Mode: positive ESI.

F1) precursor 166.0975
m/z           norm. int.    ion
69.034        0.07          C4H5O+
83.061        0.11          C4H7N2+
84.960        0.09
107.060       0.08          C6H7N2+
124.087       1.00          C6H10N3+
125.071       0.08          C6H9N2O+
125.082       0.10
148.087       0.16          C8H10N3+
166.097       0.46          C8H12N3O+ precursor
ID: Likely formula C8H11N3O ([M+H]+, ion C8H12N3O+). Retention time: 9.1 min.
Chance of each structure for C8H11N3O [M+H]+: N-(2,5-dimethylpyrimidin-4-yl)acetamide, CC(=O)Nc1nc(C)ncc1C (in silico): 0.09 | CC(=O)Nc1cnc(C)nc1C (in silico): 0.04 | CC(=O)Nc1nc(C)cnc1C (in silico): 0.04 | not listed: 0.83

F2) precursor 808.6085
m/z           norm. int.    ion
55.018        0.40          C3H3O+
58.066        0.84          C3H8N+
60.081        0.20
67.055        0.31          C5H7+
69.070        0.11          C5H9+
79.054        0.34          C6H7+
81.070        0.14          C6H9+
85.028        0.05          C4H5O2+
91.054        0.31          C7H7+
93.070        0.27          C7H9+
95.085        0.18          C7H11+
97.065        0.15          C6H9O+
100.112       1.00          C6H14N+
105.070       0.26          C8H9+
107.086       0.06          C8H11+
119.086       0.18          C9H11+
133.101       0.14          C10H13+
144.102       0.60          C7H14NO2+
162.113       0.24          C7H16NO3+
236.149       0.13          C10H22NO5+
504.368       0.18          C30H50NO5+
522.380       0.56          C30H52NO6+
523.380       0.06
808.609       0.99          C50H82NO7+ precursor
ID: Fragments are those of a DGTS or DGTA betaine lipid. Mass fits DGTS 40:8, C50H81NO7, as [M+H]+. Only the total of carbons and double bonds is known. Retention time: 9.4 min.

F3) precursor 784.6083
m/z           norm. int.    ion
55.018        0.23          C3H3O+
57.070        0.10          C4H9+
58.066        0.62          C3H8N+
59.069        0.06
60.082        0.08
67.055        0.31          C5H7+
69.070        0.06          C5H9+
71.086        0.29          C5H11+
79.055        0.10          C6H7+
81.070        0.31          C6H9+
82.945        0.05
83.086        0.07          C6H11+
91.054        0.11          C7H7+
93.070        0.10          C7H9+
95.085        0.39          C7H11+
100.112       0.76          C6H14N+
107.086       0.07          C8H11+
109.101       0.11          C8H13+
144.102       0.29          C7H14NO2+
160.031       0.05
162.112       0.09          C7H16NO3+
236.148       0.09          C10H22NO5+
285.242       0.63          C17H33O3+
313.273       0.57          C19H37O3+
314.278       0.08
498.382       0.08          C28H52NO6+
504.367       0.08          C30H50NO5+
522.377       0.28          C30H52NO6+
523.465       0.40
564.304       0.07
784.609       1.00          C48H82NO7+ precursor
ID: Fragments are those of a DGTS or DGTA betaine lipid. Mass fits DGTS 38:6, C48H81NO7, as [M+H]+. Retention time: 9.3 min.

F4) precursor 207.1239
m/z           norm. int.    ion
73.065        0.06          C4H9O+
80.948        0.49
83.060        0.19          C4H7N2+
115.964       0.37
124.087       0.30          C6H10N3+
125.071       0.07          C6H9N2O+
133.975       0.15
148.087       0.29          C8H10N3+
149.071       0.19          C8H9N2O+
165.114       1.00          C8H13N4+
166.098       0.42          C8H12N3O+
184.001       0.08
190.098       0.17          C10H12N3O+
207.125       0.44          C10H15N4O+ precursor
ID: Ion formula C10H15N4O+; adduct and structure open. Retention time: 9.4 min.

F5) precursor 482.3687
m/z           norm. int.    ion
57.070        0.21          C4H9+
71.086        0.18          C5H11+
73.029        0.45          C3H5O2+
80.948        0.09
85.101        0.17          C6H13+
89.060        1.00          C4H9O2+
133.086       0.61          C6H13O3+
177.112       0.19          C8H17O4+
283.175       0.31          C12H27O7+
437.346       0.09          C23H49O7+
ID: Likely formula C24H48O8 ([M+NH4]+, ion C24H52NO8+). Class: Carboxylic acids and derivatives. Retention time: 9.2 min.
Chance of each structure for C24H48O8 [M+NH4]+: CCCCCCCCCCCOCCOCCOCCOCCOCCOCCOC=O (in silico): 0.06 | CCCCCCCCCCCC(=O)OCCOCCOCCOCCOCCOCCO: 0.04 | not listed: 0.90

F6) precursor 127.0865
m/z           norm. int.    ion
58.066        0.07          C3H8N+
59.061        0.77          C2H7N2+
60.045        0.04          C2H6NO+
68.050        0.19          C4H6N+
69.034        0.26          C4H5O+
69.070        0.03          C5H9+
81.034        0.04          C5H5O+
82.065        0.13          C5H8N+
84.044        0.09          C4H6NO+
85.040        0.58          C3H5N2O+
85.076        0.48          C4H9N2+
86.060        0.15          C4H8NO+
86.097        0.10
99.092        0.16          C5H11N2+
109.029       0.19
109.076       0.03          C6H9N2+
109.101       0.03
110.060       0.15          C6H8NO+
127.087       1.00          C6H11N2O+ precursor
ID: Likely formula C6H10N2O ([M+H]+, ion C6H11N2O+). Retention time: 9.3 min.
Chance of each structure for C6H10N2O [M+H]+: 2,4-dimethyl-4,5-dihydro-1H-pyrimidin-6-one, CC1=NC(C)CC(=O)N1: 0.32 | 2,5-dimethyl-4,5-dihydro-1H-pyrimidin-6-one, CC1=NCC(C)C(=O)N1: 0.12 | 2-methyl-1,4,5,6-tetrahydro-1,3-diazepin-7-one, CC1=NCCCC(=O)N1: 0.05 | not listed: 0.51

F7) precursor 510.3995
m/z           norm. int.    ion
56.028        0.06
57.070        0.42          C4H9+
61.939        0.05
71.086        0.50          C5H11+
73.029        0.93          C3H5O2+
80.948        0.31
85.101        0.33          C6H13+
89.060        1.00          C4H9O2+
112.045       0.06
133.086       0.52          C6H13O3+
177.112       0.13          C8H17O4+
280.881       0.08
283.175       0.53          C12H27O7+
465.380       0.12          C25H53O7+
ID: Likely formula C26H52O8 ([M+NH4]+, ion C26H56NO8+). Class: Carboxylic acids and derivatives. Retention time: 9.4 min.
Chance of each structure for C26H52O8 [M+NH4]+: CCCCCCCCCCCCCOCCOCCOCCOCCOCCOCCOC=O (in silico): 0.05 | CCCCCCCCCCCCCC(=O)OCCOCCOCCOCCOCCOCCO: 0.05 | not listed: 0.90

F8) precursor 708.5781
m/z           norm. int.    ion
55.018        0.08          C3H3O+
55.055        0.02          C4H7+
57.034        0.01          C3H5O+
58.066        0.21          C3H8N+
60.081        0.03
67.054        0.03          C5H7+
69.070        0.09          C5H9+
81.070        0.08          C6H9+
83.086        0.04          C6H11+
95.085        0.03          C7H11+
97.101        0.02          C7H13+
97.117        0.02
100.112       0.17          C6H14N+
109.102       0.02          C8H13+
144.102       0.15          C7H14NO2+
162.113       0.04          C7H16NO3+
185.101       0.02
198.118       0.02
236.149       0.02          C10H22NO5+
319.794       0.02
405.118       0.02
446.348       0.03          C24H48NO6+
448.026       0.02
454.354       0.09          C26H48NO5+
472.365       0.18          C26H50NO6+
598.827       0.02
708.577       1.00          C42H78NO7+ precursor
ID: Level 3: DGTS 32:2 | C42H77NO7 | [M+H]+. Retention time: 9.2 min.

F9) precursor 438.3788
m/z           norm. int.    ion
57.070        0.26          C4H9+
71.086        0.24          C5H11+
73.029        0.13          C3H5O2+
80.948        0.14
85.101        0.17          C6H13+
89.060        1.00
133.086       0.61
177.112       0.10
239.149       0.47          C10H23O6+
421.354       0.08          C23H49O6+
ID: Likely formula C23H48O6 ([M+NH4]+, ion C23H52NO6+). Class: Organooxygen compounds. Retention time: 9.3 min.
Chance of each structure for C23H48O6 [M+NH4]+: 2-[2-[2-[2-(2-tridecoxyethoxy)ethoxy]ethoxy]ethoxy]ethanol, CCCCCCCCCCCCCOCCOCCOCCOCCOCCO: 0.30 | not listed: 0.70

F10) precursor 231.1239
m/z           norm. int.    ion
82.065        0.05          C5H8N+
83.060        0.05          C4H7N2+
95.036        0.01
107.060       0.07          C6H7N2+
124.087       0.01          C6H10N3+
125.071       0.02          C6H9N2O+
147.092       0.01          C9H11N2+
148.087       0.23          C8H10N3+
149.071       0.16          C8H9N2O+
150.066       0.12          C7H8N3O+
162.998       0.02
172.086       0.02          C10H10N3+
173.071       0.01          C10H9N2O+
182.057       0.01
184.889       0.02
188.117       0.01
189.114       0.18          C10H13N4+
190.097       0.15          C10H12N3O+
190.113       0.02
231.123       1.00          C12H15N4O+ precursor
ID: Ion formula C12H15N4O+; adduct and structure open. Retention time: 9.4 min.

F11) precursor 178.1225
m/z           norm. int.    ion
56.050        0.02          C3H6N+
58.066        0.18          C3H8N+
68.050        0.02          C4H6N+
73.029        0.19
84.990        0.02
85.915        0.02
88.022        0.10
91.054        0.16          C7H7+
96.081        0.03          C6H10N+
109.076       0.03
119.049       0.48          C8H7O+
120.081       0.03          C8H10N+
135.092       0.04
136.087       0.10
137.082       0.02
137.107       0.12
138.066       0.04
138.091       0.03          C8H12NO+
149.022       0.03
150.069       0.03
150.103       0.03
154.068       0.02
155.933       0.05
155.975       0.03
161.071       0.03
161.108       0.03
162.103       0.03
178.122       1.00          C11H16NO+ precursor
ID: Ion formula C11H16NO+; adduct and structure open. Retention time: 9.3 min.
Chance of each structure for C11H16NO [M]+: trimethyl(phenacyl)azanium, C[N+](C)(C)CC(=O)c1ccccc1: 0.22 | (2-formylphenyl)methyl-trimethylazanium, C[N+](C)(C)Cc1ccccc1C=O: 0.14 | (3-formylphenyl)methyl-trimethylazanium, C[N+](C)(C)Cc1cccc(C=O)c1: 0.10 | (4-formylphenyl)methyl-trimethylazanium, C[N+](C)(C)Cc1ccc(C=O)cc1: 0.03 | not listed: 0.51

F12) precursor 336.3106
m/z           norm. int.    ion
57.070        0.25          C4H9+
71.086        0.25          C5H11+
80.948        0.20
82.945        0.05
85.101        0.20          C6H13+
89.060        1.00
90.977        0.04
107.070       0.05          C4H11O3+
133.086       0.31
151.096       0.74          C6H15O4+
319.285       0.13          C18H39O4+
ID: Triethylene Glycol Monododecyl Ether, CCCCCCCCCCCCOCCOCCOCCO or a close isomer (C18H38O4, [M+NH4]+). Class: Organooxygen compounds. Retention time: 9.2 min.
Chance of each structure for C18H38O4 [M+NH4]+: Triethylene Glycol Monododecyl Ether, CCCCCCCCCCCCOCCOCCOCCO: 0.39 | 2-[2-[2-(10-methylundecoxy)ethoxy]ethoxy]ethanol, CC(C)CCCCCCCCCOCCOCCOCCO: 0.03 | not listed: 0.58

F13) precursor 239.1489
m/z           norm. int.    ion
73.029        0.20          C3H5O2+
80.948        0.18
82.945        0.05
89.060        1.00          C4H9O2+
90.977        0.06
133.086       0.28          C6H13O3+
151.097       0.04          C6H15O4+
195.122       0.08          C8H19O5+
239.152       0.04          C10H23O6+ precursor
ID: Ion formula C10H23O6+; adduct and structure open. Class: Organooxygen compounds. May be an in-source fragment. Retention time: 9.3 min.

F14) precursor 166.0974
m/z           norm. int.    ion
69.034        0.04          C4H5O+
83.060        0.10          C4H7N2+
84.044        0.06          C4H6NO+
107.060       0.07          C6H7N2+
124.087       1.00          C6H10N3+
125.071       0.09          C6H9N2O+
125.082       0.10
148.087       0.13          C8H10N3+
149.071       0.04          C8H9N2O+
166.097       0.44          C8H12N3O+ precursor
ID: Likely formula C8H11N3O ([M+H]+, ion C8H12N3O+). Retention time: 9.3 min.
Chance of each structure for C8H11N3O [M+H]+: N-(2,5-dimethylpyrimidin-4-yl)acetamide, CC(=O)Nc1nc(C)ncc1C (in silico): 0.09 | CC(=O)Nc1cnc(C)nc1C (in silico): 0.04 | CC(=O)Nc1nc(C)cnc1C (in silico): 0.04 | not listed: 0.83

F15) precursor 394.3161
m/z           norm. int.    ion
57.070        0.32          C4H9+
71.086        0.28          C5H11+
73.029        0.82          C3H5O2+
80.948        0.22
82.945        0.04
85.101        0.19          C6H13+
89.060        1.00          C4H9O2+
107.070       0.09          C4H11O3+
133.086       0.49          C6H13O3+
151.097       0.08          C6H15O4+
177.112       0.11          C8H17O4+
184.890       0.04
195.123       0.84          C8H19O5+
223.118       0.12          C9H19O6+
349.295       0.18          C19H41O5+
ID: Likely formula C20H40O6 ([M+NH4]+, ion C20H44NO6+). Class: Carboxylic acids and derivatives. Retention time: 9.2 min.

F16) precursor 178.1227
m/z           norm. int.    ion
58.066        0.18          C3H8N+
70.913        0.02
73.029        0.22
88.022        0.05
91.054        0.15          C7H7+
118.086       0.02
119.049       0.50          C8H7O+
135.091       0.02
136.087       0.09
137.108       0.10
155.933       0.04
155.975       0.08
161.108       0.05
178.122       1.00          C11H16NO+ precursor
ID: Ion formula C11H16NO+; adduct and structure open. Retention time: 9.2 min.
Chance of each structure for C11H16NO [M]+: trimethyl(phenacyl)azanium, C[N+](C)(C)CC(=O)c1ccccc1: 0.23 | (2-formylphenyl)methyl-trimethylazanium, C[N+](C)(C)Cc1ccccc1C=O: 0.14 | (3-formylphenyl)methyl-trimethylazanium, C[N+](C)(C)Cc1cccc(C=O)c1: 0.10 | (4-formylphenyl)methyl-trimethylazanium, C[N+](C)(C)Cc1ccc(C=O)cc1: 0.03 | not listed: 0.50

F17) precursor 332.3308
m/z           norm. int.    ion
58.066        0.25          C3H8N+
80.948        0.14
82.945        0.02
91.054        0.52          C7H7+
240.269       0.24          C16H34N+
241.273       0.03
332.331       1.00          C23H42N+ precursor
ID: Benzyl-dimethyl-tetradecylammonium, CCCCCCCCCCCCCC[N+](C)(C)Cc1ccccc1 or a close isomer (C23H42N, [M]+). Class: Benzene and substituted derivatives. Retention time: 9.2 min.
Chance of each structure for C23H42N [M]+: Benzyl-dimethyl-tetradecylammonium, CCCCCCCCCCCCCC[N+](C)(C)Cc1ccccc1: 0.48 | not listed: 0.52

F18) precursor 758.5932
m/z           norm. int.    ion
55.018        0.24          C3H3O+
55.055        0.08          C4H7+
58.066        0.42          C3H8N+
60.081        0.09
67.055        0.13          C5H7+
69.070        0.14          C5H9+
79.054        0.11          C6H7+
81.070        0.11          C6H9+
83.086        0.06          C6H11+
85.028        0.02          C4H5O2+
91.054        0.12          C7H7+
93.070        0.08          C7H9+
95.086        0.10          C7H11+
97.065        0.07          C6H9O+
97.101        0.06          C7H13+
100.112       0.52          C6H14N+
105.070       0.07          C8H9+
107.086       0.03          C8H11+
109.101       0.02          C8H13+
119.086       0.06          C9H11+
121.101       0.03          C9H13+
144.102       0.34          C7H14NO2+
162.113       0.14          C7H16NO3+
200.128       0.03          C10H18NO3+
236.149       0.12          C10H22NO5+
454.349       0.05
472.363       0.24          C26H50NO6+
504.370       0.06          C30H50NO5+
522.380       0.16          C30H52NO6+
523.384       0.02
758.593       1.00          C46H80NO7+ precursor
ID: Level 3: DGTS 36:5 | C46H79NO7 | [M+H]+. Only the total of carbons and double bonds is known. Retention time: 9.1 min.

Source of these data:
Acquired on: Q Exactive
Run type: blank
Method: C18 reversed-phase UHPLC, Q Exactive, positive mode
Data set: EMP 500 Metabolomics
